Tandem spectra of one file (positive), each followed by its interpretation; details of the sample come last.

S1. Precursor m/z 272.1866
pk 57.070 7.3 <C4H9+>; pk 58.065 10.6 <C3H8N+>; pk 67.054 13.7 <C5H7+>; pk 69.070 2.5; pk 79.054 3.4; pk 80.070 2.1; pk 81.070 74.1 <C6H9+>; pk 82.073 8.6; pk 84.081 8.5 <C5H10N+>; pk 87.044 3.4; pk 95.086 10.6 <C7H11+>; pk 115.039 27.6 <C5H7O3+>; pk 123.117 100.0 <C9H15+>; pk 124.120 11.3.
ID: C14H26NO4+; most likely C14H25NO4 as [M+H]+. No structure assigned. Estimated probability 0.94. Elutes at 289 s.
Candidates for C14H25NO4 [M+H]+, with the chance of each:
COC(=O)CCC(=O)OC1CC(C)(C)NC(C)(C)C1, p=0.38
CC1(C)CC(OC(=O)CCCC(=O)O)CC(C)(C)N1, p=0.37
something else, p=0.25

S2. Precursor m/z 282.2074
pk 57.070 7.3 <C4H9+>; pk 59.049 30.3 <C3H7O+>; pk 69.070 8.6 <C5H9+>; pk 81.070 5.4 <C6H9+>; pk 83.085 3.8; pk 111.080 3.3; pk 118.065 18.4 <C8H8N+>; pk 120.081 23.5 <C8H10N+>; pk 131.074 4.3; pk 132.081 12.5 <C9H10N+>; pk 133.089 5.0; pk 134.096 21.4 <C9H12N+>; pk 146.096 19.3 <C10H12N+>; pk 147.104 16.6 <C10H13N+•>; pk 148.112 81.3 <C10H14N+>; pk 158.096 8.9; pk 165.116 5.7; pk 173.121 8.1; pk 188.143 80.4 <C13H18N+ (loss of C3H10O3)>; pk 198.044 4.9; pk 206.154 100.0 <C13H20NO+ (loss of C3H8O2)>; pk 211.136 4.3.
ID: C16H28NO3+; most likely C16H27NO3 as [M+H]+. No structure assigned. Class: Benzene and substituted derivatives. Estimated probability 0.96. Elutes at 292 s.

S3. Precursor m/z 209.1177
pk 53.039 4.5 <C4H5+>; pk 55.018 8.7 <C3H3O+>; pk 55.054 13.0 <C4H7+>; pk 57.033 2.2; pk 67.054 11.1 <C5H7+>; pk 69.033 3.1; pk 69.070 71.8 <C5H9+>; pk 70.065 3.1; pk 71.049 11.5 <C4H7O+>; pk 77.038 2.3; pk 79.054 26.7 <C6H7+>; pk 81.070 32.9 <C6H9+>; pk 83.049 5.2 <C5H7O+>; pk 91.054 19.2 <C7H7+>; pk 93.070 61.7 <C7H9+>; pk 95.049 12.0 <C6H7O+>; pk 95.085 16.7 <C7H11+>; pk 97.065 15.4 <C6H9O+>; pk 99.044 10.9 <C5H7O2+>; pk 105.070 17.0 <C8H9+>; pk 107.086 13.3 <C8H11+>; pk 109.065 10.1 <C7H9O+>; pk 111.080 100.0 <C7H11O+ (loss of C5H6O2)>; pk 117.055 5.4 <C5H9O3+ (loss of C7H8)>; pk 117.070 2.7; pk 117.959 2.6; pk 119.086 11.2 <C9H11+ (loss of C3H6O3)>; pk 121.101 8.9 <C9H13+ (loss of C3H4O3)>; pk 131.086 2.0; pk 133.101 5.1 <C10H13+ (loss of C2H4O3)>; pk 141.055 7.2 <C7H9O3+ (loss of C5H8)>; pk 145.101 6.2 <C11H13+ (loss of CH2O2 + H2O)>; pk 147.117 3.9; pk 153.055 12.7 <C8H9O3+ (loss of C4H8)>; pk 209.118 5.4 <C12H17O3+ (precursor)>.
ID: Composition C12H17O3+; not identified further. Estimated probability 0.99. Elutes at 298 s.

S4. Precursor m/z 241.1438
pk 55.054 7.6 <C4H7+>; pk 57.033 3.1; pk 57.070 100.0 <C4H9+>; pk 67.054 7.8 <C5H7+>; pk 69.070 3.6; pk 71.049 5.9 <C4H7O+>; pk 79.054 9.7 <C6H7+>; pk 81.070 9.2 <C6H9+>; pk 83.049 3.8; pk 85.064 12.5 <C5H9O+>; pk 91.054 6.4 <C7H7+>; pk 93.070 8.1 <C7H9+>; pk 95.049 2.3; pk 95.085 8.3 <C7H11+>; pk 97.064 2.3; pk 105.070 3.8; pk 107.085 7.9 <C8H11+>; pk 109.101 2.5; pk 119.085 3.0; pk 121.065 3.2; pk 125.096 3.3; pk 139.075 2.3; pk 143.073 3.5; pk 157.086 2.4; pk 169.076 32.5; pk 214.123 5.4.
ID: C13H21O4+; most likely C13H20O4 as [M+H]+. No structure assigned. Estimated probability 0.92. Elutes at 302 s.
Candidates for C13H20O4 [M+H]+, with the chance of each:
CC(C)CC(=O)C1=C(O)C(CC(C)C)OC1=O, p=0.07
COC1=C(C(=O)CC(C)C)C(=O)C(O)C1(C)C, p=0.05
something else, p=0.88

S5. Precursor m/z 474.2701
pk 81.070 7.6 <C6H9+>; pk 84.080 3.8; pk 115.039 8.4 <C5H7O3+>; pk 123.116 29.1 <C9H15+>; pk 128.106 3.8; pk 146.117 5.9 <C7H16NO2+>; pk 159.065 4.5 <C7H11O4+>; pk 220.118 13.1 <C9H18NO5+>; pk 260.149 100.0 <C12H22NO5+>; pk 286.165 4.8 <C14H24NO5+>; pk 474.270 9.6 <C23H40NO9+ (precursor)>.
ID: C23H40NO9+; most likely C23H39NO9 as [M+H]+. No structure assigned. Class: Carboxylic acids and derivatives. Estimated probability 0.94. Elutes at 306 s.
Candidates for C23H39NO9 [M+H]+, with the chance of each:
COC(=O)CCC(=O)OCCOCCN1C(C)(C)CC(OC(=O)CCC(=O)OC)CC1(C)C (in silico), p=0.22
something else, p=0.78

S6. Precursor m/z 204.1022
pk 84.044 2.4; pk 103.054 11.7 <C8H7+>; pk 105.070 2.7; pk 117.070 11.2 <C9H9+ (loss of C3H5NO2)>; pk 118.041 3.0; pk 129.070 5.3 <C10H9+ (loss of C2H5NO2)>; pk 135.082 3.2; pk 139.982 7.2; pk 143.074 3.2; pk 144.081 100.0 <C10H10N+ (loss of C2H4O2)>; pk 145.065 4.6 <C10H9O+ (loss of C2H5NO)>; pk 154.065 3.0; pk 161.060 2.8; pk 172.076 21.6 <C11H10NO+ (loss of CH4O)>; pk 189.115 3.3; pk 204.103 31.0 <C12H14NO2+ (precursor)>.
ID: Composition C12H14NO2+; not identified further. Estimated probability 1.00. Elutes at 308 s.

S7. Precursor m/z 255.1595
pk 55.018 3.3; pk 55.054 14.0 <C4H7+>; pk 57.033 4.1 <C3H5O+>; pk 57.070 4.1 <C4H9+>; pk 67.054 23.0 <C5H7+>; pk 69.070 7.1 <C5H9+>; pk 71.049 100.0 <C4H7O+>; pk 79.054 23.8 <C6H7+>; pk 81.070 28.1 <C6H9+>; pk 83.049 6.2 <C5H7O+>; pk 91.054 10.7 <C7H7+>; pk 93.070 34.8 <C7H9+>; pk 95.049 3.7; pk 95.085 15.5 <C7H11+>; pk 97.064 3.3; pk 99.044 5.7 <C5H7O2+>; pk 99.080 4.3 <C6H11O+>; pk 105.070 13.4 <C8H9+>; pk 107.085 6.5 <C8H11+>; pk 109.065 3.3; pk 109.101 16.5 <C8H13+>; pk 119.085 6.3 <C9H11+>; pk 121.101 33.2 <C9H13+>; pk 123.080 2.6; pk 127.075 2.6; pk 129.054 3.6; pk 131.085 5.0 <C10H11+>; pk 139.112 15.2 <C9H15O+>; pk 141.055 4.2 <C7H9O3+>; pk 149.096 7.1 <C10H13O+>; pk 167.071 6.3 <C9H11O3+ (loss of C5H12O)>; pk 167.107 26.0 <C10H15O2+ (loss of C4H8O2)>; pk 185.117 37.7 <C10H17O3+ (loss of C4H6O)>; pk 219.139 6.5 <C14H19O2+ (loss of 2 H2O)>; pk 237.149 7.2 <C14H21O3+ (loss of H2O)>; pk 255.160 3.3 <C14H23O4+ (precursor)>.
ID: C14H23O4+; most likely C14H22O4 as [M+H]+. No structure assigned. Estimated probability 0.82. Elutes at 309 s.

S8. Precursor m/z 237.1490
pk 55.054 22.5 <C4H7+>; pk 55.934 22.5; pk 67.054 24.5 <C5H7+>; pk 69.070 5.4 <C5H9+>; pk 71.049 12.0 <C4H7O+>; pk 79.054 41.8 <C6H7+>; pk 81.070 33.5 <C6H9+>; pk 83.049 21.1 <C5H7O+>; pk 91.054 23.9 <C7H7+>; pk 93.070 73.7 <C7H9+>; pk 95.049 8.6 <C6H7O+>; pk 95.085 44.0 <C7H11+>; pk 97.065 5.7 <C6H9O+>; pk 99.044 8.2 <C5H7O2+>; pk 104.070 4.5; pk 105.070 24.5 <C8H9+>; pk 107.085 11.3 <C8H11+>; pk 109.065 8.3 <C7H9O+>; pk 109.101 7.4 <C8H13+>; pk 117.070 7.6 <C9H9+>; pk 119.085 10.7 <C9H11+>; pk 121.064 5.5 <C8H9O+>; pk 121.101 100.0 <C9H13+>; pk 123.081 5.9 <C8H11O+>; pk 131.086 8.7 <C10H11+>; pk 139.112 11.9 <C9H15O+ (loss of C5H6O2)>; pk 141.055 8.7 <C7H9O3+ (loss of C7H12)>; pk 145.101 7.1 <C11H13+ (loss of C3H8O3)>; pk 151.075 5.0 <C9H11O2+ (loss of C5H10O)>; pk 153.055 7.2 <C8H9O3+ (loss of C6H12)>; pk 167.071 5.8 <C9H11O3+ (loss of C5H10)>; pk 175.112 13.4 <C12H15O+ (loss of C2H6O2)>; pk 188.120 5.8; pk 201.127 9.4 <C14H17O+ (loss of 2 H2O)>; pk 219.138 14.9 <C14H19O2+ (loss of H2O)>; pk 237.149 11.0 <C14H21O3+ (precursor)>.
ID: Composition C14H21O3+; not identified further. Estimated probability 1.00. Elutes at 310 s.

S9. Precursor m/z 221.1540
pk 55.054 33.0 <C4H7+>; pk 67.054 63.7 <C5H7+>; pk 69.070 13.9 <C5H9+>; pk 79.054 40.2 <C6H7+>; pk 81.070 57.0 <C6H9+>; pk 83.049 28.5 <C5H7O+>; pk 91.054 53.1 <C7H7+>; pk 93.070 61.3 <C7H9+>; pk 95.049 21.9 <C6H7O+>; pk 95.086 53.7 <C7H11+>; pk 97.065 8.0 <C6H9O+>; pk 105.070 100.0 <C8H9+>; pk 107.086 70.5 <C8H11+>; pk 109.065 11.8 <C7H9O+>; pk 109.101 20.4 <C8H13+>; pk 113.060 45.8 <C6H9O2+>; pk 117.070 19.4 <C9H9+>; pk 119.086 75.7 <C9H11+>; pk 121.065 9.1 <C8H9O+>; pk 121.101 52.3 <C9H13+>; pk 129.070 12.9; pk 131.086 27.2 <C10H11+ (loss of C4H10O2)>; pk 133.065 9.1 <C9H9O+ (loss of C5H12O)>; pk 133.101 35.7 <C10H13+ (loss of C4H8O2)>; pk 143.086 25.3 <C11H11+ (loss of C3H10O2)>; pk 145.101 57.6 <C11H13+ (loss of C3H8O2)>; pk 147.081 17.1 <C10H11O+ (loss of C4H10O)>; pk 147.117 70.7 <C11H15+ (loss of C3H6O2)>; pk 157.101 21.0 <C12H13+ (loss of C2H8O2)>; pk 159.117 34.5 <C12H15+ (loss of C2H6O2)>; pk 161.096 13.0 <C11H13O+ (loss of C3H8O)>; pk 173.133 16.6 <C13H17+ (loss of CH4O2)>; pk 175.148 12.7 <C13H19+ (loss of CH2O2)>; pk 185.133 14.6 <C14H17+ (loss of 2 H2O)>; pk 203.143 10.5 <C14H19O+ (loss of H2O)>; pk 221.154 72.7 <C14H21O2+ (precursor)>.
ID: Composition C14H21O2+; not identified further. Estimated probability 1.00. Elutes at 311 s.

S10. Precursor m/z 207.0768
pk 59.060 5.5 <C2H7N2+>; pk 60.044 3.1; pk 71.013 4.5 <C3H3O2+>; pk 79.054 2.0; pk 88.039 7.0 <C3H6NO2+>; pk 107.049 52.2 <C7H7O+>; pk 109.065 2.4; pk 120.044 11.7 <C7H6NO+ (loss of C3H5NO2)>; pk 121.028 19.2 <C7H5O2+ (loss of C3H6N2O)>; pk 134.060 100.0 <C8H8NO+ (loss of C2H3NO2)>; pk 162.055 56.1 <C9H8NO2+ (loss of CH3NO)>; pk 179.082 2.3; pk 207.077 20.8 <C10H11N2O3+ (precursor)>.
ID: C10H11N2O3+; most likely C10H10N2O3 as [M+H]+. No structure assigned. Estimated probability 0.98. Elutes at 312 s.
Candidates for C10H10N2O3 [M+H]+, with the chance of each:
Spoxazomicin D, NC(=O)C1COC(c2ccccc2O)=N1, p=0.31
O=C(O)C1CN=C(c2ccc(O)cc2)N1, p=0.11
O=C(O)C1CN=C(c2ccccc2O)N1, p=0.07
4-[(2-hydroxyphenyl)methylideneamino]-1,2-oxazolidin-3-one, O=C1NOCC1N=Cc1ccccc1O, p=0.05
NC(=O)C1COC(c2ccc(O)cc2)=N1 (in silico), p=0.03
something else, p=0.43

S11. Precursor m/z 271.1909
pk 57.070 11.8 <C4H9+>; pk 67.054 33.5 <C5H7+>; pk 69.070 56.6 <C5H9+>; pk 71.049 6.5 <C4H7O+>; pk 71.085 4.5 <C5H11+>; pk 79.054 18.6 <C6H7+>; pk 81.070 100.0 <C6H9+>; pk 83.049 49.0 <C5H7O+>; pk 83.085 12.5 <C6H11+>; pk 91.054 10.4 <C7H7+>; pk 93.070 24.0 <C7H9+>; pk 95.085 76.1 <C7H11+>; pk 97.065 9.4 <C6H9O+>; pk 97.101 5.0 <C7H13+>; pk 99.044 6.7 <C5H7O2+>; pk 105.070 11.6 <C8H9+>; pk 107.086 16.2 <C8H11+>; pk 109.101 13.3 <C8H13+>; pk 113.060 4.4 <C6H9O2+>; pk 119.086 9.3 <C9H11+>; pk 121.101 11.0 <C9H13+>; pk 127.039 12.0 <C6H7O3+>; pk 131.086 4.2 <C10H11+>; pk 133.101 7.7 <C10H13+>; pk 135.081 5.5 <C9H11O+>; pk 135.117 10.1 <C10H15+>; pk 137.133 30.2 <C10H17+>; pk 141.055 7.3 <C7H9O3+>; pk 159.117 7.3 <C12H15+>; pk 161.133 9.2 <C12H17+>; pk 171.102 6.0 <C9H15O3+>; pk 173.133 4.6 <C13H17+ (loss of C2H10O4)>; pk 179.107 4.8; pk 185.118 4.6 <C10H17O3+ (loss of C5H10O)>; pk 197.118 4.8 <C11H17O3+ (loss of C4H10O)>; pk 235.170 11.2 <C15H23O2+ (loss of 2 H2O)>.
ID: C15H27O4+; most likely C15H26O4 as [M+H]+. No structure assigned. Estimated probability 0.97. Elutes at 313 s.

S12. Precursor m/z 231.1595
pk 53.039 9.9 <C4H5+>; pk 55.018 5.1 <C3H3O+>; pk 55.054 48.1 <C4H7+>; pk 57.033 2.9; pk 57.070 5.1 <C4H9+>; pk 59.049 41.0 <C3H7O+>; pk 67.054 16.3 <C5H7+>; pk 69.070 6.9 <C5H9+>; pk 71.049 100.0 <C4H7O+>; pk 79.054 11.8 <C6H7+>; pk 81.033 7.1 <C5H5O+>; pk 81.070 23.5 <C6H9+>; pk 83.049 5.2 <C5H7O+>; pk 83.085 15.1 <C6H11+>; pk 85.065 6.9 <C5H9O+>; pk 91.054 3.3; pk 93.070 13.9 <C7H9+>; pk 95.085 17.0 <C7H11+>; pk 97.065 4.6 <C6H9O+>; pk 99.044 33.4 <C5H7O2+>; pk 101.060 3.0; pk 107.086 7.5 <C8H11+>; pk 109.101 3.0; pk 111.081 2.7; pk 113.060 11.2 <C6H9O2+>; pk 123.117 4.4 <C9H15+>; pk 125.060 4.1 <C7H9O2+>; pk 131.070 47.7 <C6H11O3+>; pk 135.117 5.6 <C10H15+ (loss of C2H8O4)>; pk 181.123 2.8; pk 213.149 16.1 <C12H21O3+ (loss of H2O)>; pk 231.160 2.1 <C12H23O4+ (precursor)>.
ID: C12H23O4+; most likely C12H22O4 as [M+H]+. No structure assigned. Estimated probability 0.96. Elutes at 324 s.

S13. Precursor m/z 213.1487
pk 53.038 11.7 <C4H5+>; pk 55.018 100.0 <C3H3O+>; pk 55.054 18.4 <C4H7+>; pk 67.054 16.5 <C5H7+>; pk 69.033 13.4 <C4H5O+>; pk 69.070 87.2 <C5H9+>; pk 71.049 17.4 <C4H7O+>; pk 79.054 18.9 <C6H7+>; pk 81.033 8.0 <C5H5O+>; pk 81.070 24.6 <C6H9+>; pk 83.012 3.9; pk 83.049 4.3 <C5H7O+>; pk 91.054 9.7 <C7H7+>; pk 93.070 15.0 <C7H9+>; pk 95.012 7.3 <C5H3O2+>; pk 95.049 11.0 <C6H7O+>; pk 95.085 9.0 <C7H11+>; pk 97.028 27.5 <C5H5O2+>; pk 97.065 75.6 <C6H9O+>; pk 99.044 15.4 <C5H7O2+>; pk 105.070 9.8 <C8H9+>; pk 107.085 10.5 <C8H11+>; pk 109.065 7.0 <C7H9O+>; pk 109.101 5.0 <C8H13+>; pk 113.023 5.7 <C5H5O3+>; pk 117.054 3.2; pk 125.023 10.6; pk 131.085 5.7 <C10H11+ (loss of C2H10O3)>; pk 133.101 3.0; pk 141.055 4.7 <C7H9O3+ (loss of C5H12)>; pk 143.034 63.2; pk 149.096 5.7 <C10H13O+ (loss of C2H8O2)>; pk 153.055 7.3; pk 167.107 3.6; pk 171.102 3.4; pk 195.102 7.0.
ID: Composition C12H21O3+; not identified further. Estimated probability 1.00. Elutes at 325 s.

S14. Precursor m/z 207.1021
pk 53.038 9.7 <C4H5+>; pk 55.018 5.8 <C3H3O+>; pk 55.054 41.1 <C4H7+>; pk 67.054 16.3 <C5H7+>; pk 71.049 12.4 <C4H7O+>; pk 79.054 33.4 <C6H7+>; pk 81.033 5.4 <C5H5O+>; pk 81.070 87.5 <C6H9+>; pk 83.049 100.0 <C5H7O+>; pk 91.054 33.8 <C7H7+>; pk 93.070 37.4 <C7H9+>; pk 95.049 11.9 <C6H7O+>; pk 95.085 8.8 <C7H11+>; pk 99.044 21.9 <C5H7O2+>; pk 105.070 33.1 <C8H9+>; pk 107.049 5.3 <C7H7O+>; pk 107.085 20.3 <C8H11+>; pk 109.065 89.6 <C7H9O+ (loss of C5H6O2)>; pk 115.964 12.3; pk 117.070 8.2 <C9H9+ (loss of C3H6O3)>; pk 119.085 15.8 <C9H11+ (loss of C3H4O3)>; pk 121.064 7.0 <C8H9O+ (loss of C4H6O2)>; pk 121.101 4.6 <C9H13+ (loss of C3H2O3)>; pk 127.039 22.4 <C6H7O3+ (loss of C6H8)>; pk 130.078 4.3; pk 131.085 4.9 <C10H11+ (loss of C2H4O3)>; pk 133.101 8.6 <C10H13+ (loss of C2H2O3)>; pk 135.080 31.6 <C9H11O+ (loss of C3H4O2)>; pk 137.096 18.8 <C9H13O+ (loss of C3H2O2)>; pk 143.086 4.2 <C11H11+ (loss of CH2O2 + H2O)>; pk 145.101 7.2 <C11H13+ (loss of CH2O3)>; pk 149.096 4.4 <C10H13O+ (loss of C2H2O2)>; pk 161.096 28.5 <C11H13O+ (loss of CH2O2)>; pk 163.075 30.3 <C10H11O2+ (loss of C2H4O)>; pk 189.091 6.7 <C12H13O2+ (loss of H2O)>; pk 207.102 60.5 <C12H15O3+ (precursor)>.
ID: Composition C12H15O3+; not identified further. Estimated probability 1.00. Elutes at 328 s.

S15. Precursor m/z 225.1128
pk 53.039 3.7; pk 55.018 4.5 <C3H3O+>; pk 55.054 15.3 <C4H7+>; pk 67.054 21.3 <C5H7+>; pk 69.070 3.5; pk 71.049 10.0 <C4H7O+>; pk 79.054 31.3 <C6H7+>; pk 81.070 45.2 <C6H9+>; pk 83.049 11.2 <C5H7O+>; pk 83.085 4.6 <C6H11+>; pk 85.065 5.4 <C5H9O+>; pk 91.054 14.2 <C7H7+>; pk 93.070 24.4 <C7H9+>; pk 95.049 6.6 <C6H7O+>; pk 95.086 13.7 <C7H11+>; pk 97.065 4.3 <C6H9O+>; pk 99.044 20.4 <C5H7O2+>; pk 100.112 3.2; pk 105.070 10.9 <C8H9+>; pk 107.085 8.5 <C8H11+>; pk 109.065 100.0 <C7H9O+>; pk 109.101 17.3 <C8H13+>; pk 117.070 2.8; pk 119.086 13.9 <C9H11+>; pk 121.065 3.3; pk 121.101 5.5 <C9H13+>; pk 127.075 18.1 <C7H11O2+ (loss of C5H6O2)>; pk 133.101 4.4 <C10H13+ (loss of C2H4O4)>; pk 135.081 20.7 <C9H11O+ (loss of C3H6O3)>; pk 137.096 11.7 <C9H13O+ (loss of C3H4O3)>; pk 143.034 6.4 <C6H7O4+ (loss of C6H10)>; pk 161.096 15.8 <C11H13O+ (loss of CH2O2 + H2O)>; pk 163.076 21.1 <C10H11O2+ (loss of C2H6O2)>; pk 183.102 5.4 <C10H15O3+ (loss of C2H2O)>; pk 189.092 4.4 <C12H13O2+ (loss of 2 H2O)>; pk 207.102 36.9 <C12H15O3+ (loss of H2O)>.
ID: C12H17O4+; most likely C12H16O4 as [M+H]+. No structure assigned. Estimated probability 0.86. Elutes at 329 s.

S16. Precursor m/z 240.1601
pk 55.054 21.2 <C4H7+>; pk 57.070 9.9 <C4H9+>; pk 67.054 35.7 <C5H7+>; pk 69.070 10.4 <C5H9+>; pk 79.054 16.2 <C6H7+>; pk 81.070 51.7 <C6H9+>; pk 82.073 5.0; pk 83.049 8.6 <C5H7O+>; pk 93.070 30.0 <C7H9+>; pk 95.085 34.5 <C7H11+>; pk 96.045 7.4 <C5H6NO+>; pk 97.065 4.9 <C6H9O+>; pk 98.060 9.2 <C5H8NO+>; pk 107.086 9.5 <C8H11+>; pk 109.101 5.8 <C8H13+>; pk 123.117 10.7 <C9H15+>; pk 124.075 6.4 <C7H10NO+>; pk 124.120 12.3; pk 135.117 13.8 <C10H15+>; pk 152.144 6.0 <C10H18N+ (loss of C3H4O3)>; pk 180.139 42.9 <C11H18NO+ (loss of C2H4O2)>; pk 198.149 100.0 <C11H20NO2+ (loss of C2H2O)>.
ID: Composition C13H22NO3+; not identified further. Estimated probability 0.93. Elutes at 329 s.

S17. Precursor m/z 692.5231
pk 81.070 7.7 <C6H9+>; pk 83.085 5.3 <C6H11+>; pk 95.085 14.0 <C7H11+>; pk 109.101 9.2 <C8H13+>; pk 123.117 5.4 <C9H15+>; pk 194.997 19.3; pk 195.997 62.3; pk 196.993 12.2; pk 248.028 7.4; pk 248.065 5.3; pk 260.065 14.1; pk 276.024 4.8; pk 278.076 11.1; pk 282.281 4.5; pk 293.033 4.9; pk 294.034 13.3; pk 296.086 4.7; pk 328.091 18.8; pk 346.102 4.9; pk 357.100 5.1; pk 358.102 27.2; pk 359.100 5.6; pk 375.113 13.0; pk 376.114 64.6; pk 377.109 13.2; pk 393.125 6.8; pk 394.124 46.2; pk 395.121 9.4; pk 432.215 6.1; pk 475.202 5.3; pk 476.203 57.4; pk 477.198 16.1; pk 493.214 8.2; pk 494.214 77.0; pk 495.209 17.9; pk 551.506 100.0.
ID: phosphatidylethanolamine; PE 32:0; C37H74NO8P; [M+H]+. Elutes at 330 s.

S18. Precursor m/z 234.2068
pk 56.050 45.0 <C3H6N+>; pk 57.070 26.9 <C4H9+>; pk 58.065 27.9 <C3H8N+>; pk 60.044 7.0 <C2H6NO+>; pk 68.050 2.0; pk 71.086 8.5 <C5H11+>; pk 74.060 33.4 <C3H8NO+>; pk 86.060 7.6 <C4H8NO+>; pk 88.076 65.9 <C4H10NO+>; pk 104.070 2.6; pk 118.086 14.2 <C5H12NO2+>; pk 122.081 17.9 <C4H12NO3+>; pk 186.185 100.0 <C11H24NO+ (loss of CH4O2)>; pk 216.196 2.2; pk 234.207 49.8 <C12H28NO3+ (precursor)>.
ID: Composition C12H28NO3+; not identified further. Class: Organonitrogen compounds. Estimated probability 0.99. Elutes at 331 s.

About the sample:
Organism: Streptomyces coelicolor
Acquired on: Orbitrap ID-X
Preparation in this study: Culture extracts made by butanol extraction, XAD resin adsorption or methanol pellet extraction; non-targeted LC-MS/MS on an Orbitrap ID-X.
Sample metadata: method: Orbitrap ID-X LC-MS/MS; extract: ethyl acetate
Study: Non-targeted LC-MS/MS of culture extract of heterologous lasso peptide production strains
